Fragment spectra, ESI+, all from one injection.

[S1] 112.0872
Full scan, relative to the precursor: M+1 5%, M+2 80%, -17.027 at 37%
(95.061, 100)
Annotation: [M+H]+ of C5H9N3: Histamine, NCCc1c[nH]cn1, or an isomer much like it. Confidence 0.93. tR 16.3 min. Collision energy 35.
Peak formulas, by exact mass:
  m/z 95.061 C5H7N2+ (NH3 lost)
Candidates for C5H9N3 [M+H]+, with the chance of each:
  0.48 Histamine, NCCc1c[nH]cn1
  0.52 other

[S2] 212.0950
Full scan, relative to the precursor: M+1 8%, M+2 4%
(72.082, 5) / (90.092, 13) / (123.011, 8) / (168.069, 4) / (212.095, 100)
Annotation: Composition C7H18NO4S+; not identified further. Likely class: Organic sulfonic acids and derivatives. Confidence 1.00. tR 16.4 min. Collision energy 35.
Peak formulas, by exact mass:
  m/z 72.082 C4H10N+
  m/z 90.092 C4H12NO+
  m/z 123.011 C3H7O3S+ (C4H11NO lost)
  m/z 168.069 C5H14NO3S+ (C2H4O lost)
  m/z 212.095 precursor
Candidates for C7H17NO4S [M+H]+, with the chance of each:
  0.30 C[N+](C)(CCO)CCCS(=O)(=O)[O-]
  0.70 other

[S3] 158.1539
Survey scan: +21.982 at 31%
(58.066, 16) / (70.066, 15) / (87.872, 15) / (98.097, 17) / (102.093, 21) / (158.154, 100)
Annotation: Composition C9H20NO+; not identified further. Confidence 0.98. tR 16.4 min. Collision energy 35.
Peak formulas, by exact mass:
  m/z 58.066 C3H8N+
  m/z 70.066 C4H8N+ (C5H12O lost)
  m/z 98.097 C6H12N+ (C3H8O lost)
  m/z 102.093 C5H12NO+ (C4H8 lost)
  m/z 158.154 precursor
Candidates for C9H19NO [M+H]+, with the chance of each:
  0.14 1-(1,2-dimethylpyrrolidin-2-yl)propan-2-ol, CC(O)CC1(C)CCCN1C
  0.05 1-(2,5-dimethylpyrrolidin-1-yl)propan-2-ol, CC(O)CN1C(C)CCC1C
  0.81 other

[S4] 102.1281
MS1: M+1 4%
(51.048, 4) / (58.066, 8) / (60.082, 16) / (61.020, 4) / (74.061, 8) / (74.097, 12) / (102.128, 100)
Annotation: Composition C6H16N+; not identified further. Likely class: Organonitrogen compounds. Confidence 1.00. tR 16.5 min. Collision energy 35.
Peak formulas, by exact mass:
  m/z 58.066 C3H8N+ (C3H8 lost)
  m/z 60.082 C3H10N+ (C3H6 lost)
  m/z 74.097 C4H12N+ (C2H4 lost)
  m/z 102.128 precursor

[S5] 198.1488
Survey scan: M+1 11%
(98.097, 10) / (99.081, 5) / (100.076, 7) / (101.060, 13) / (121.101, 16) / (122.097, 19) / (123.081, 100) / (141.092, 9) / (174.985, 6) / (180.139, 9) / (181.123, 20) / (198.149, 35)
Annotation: Composition C11H20NO2+; not identified further. Confidence 1.00. tR 16.6 min. Collision energy 35.
Peak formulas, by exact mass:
  m/z 98.097 C6H12N+
  m/z 99.081 C6H11O+ (C5H9NO lost)
  m/z 100.076 C5H10NO+ (C6H10O lost)
  m/z 101.060 C5H9O2+ (C6H11N lost)
  m/z 121.101 C9H13+ (C2H7NO2 lost)
  m/z 122.097 C8H12N+ (C3H8O2 lost)
  m/z 123.081 C8H11O+ (C3H9NO lost)
  m/z 141.092 C8H13O2+ (C3H7N lost)
  m/z 180.139 C11H18NO+ (H2O lost)
  m/z 181.123 C11H17O2+ (NH3 lost)
  m/z 198.149 precursor

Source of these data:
Organism or sample type: Mus musculus
Instrument: Thermo Q Exactive Orbitrap
Material: primary NK cells from spleen
Treatment: IL-2 and IL-15 stimulation
Project: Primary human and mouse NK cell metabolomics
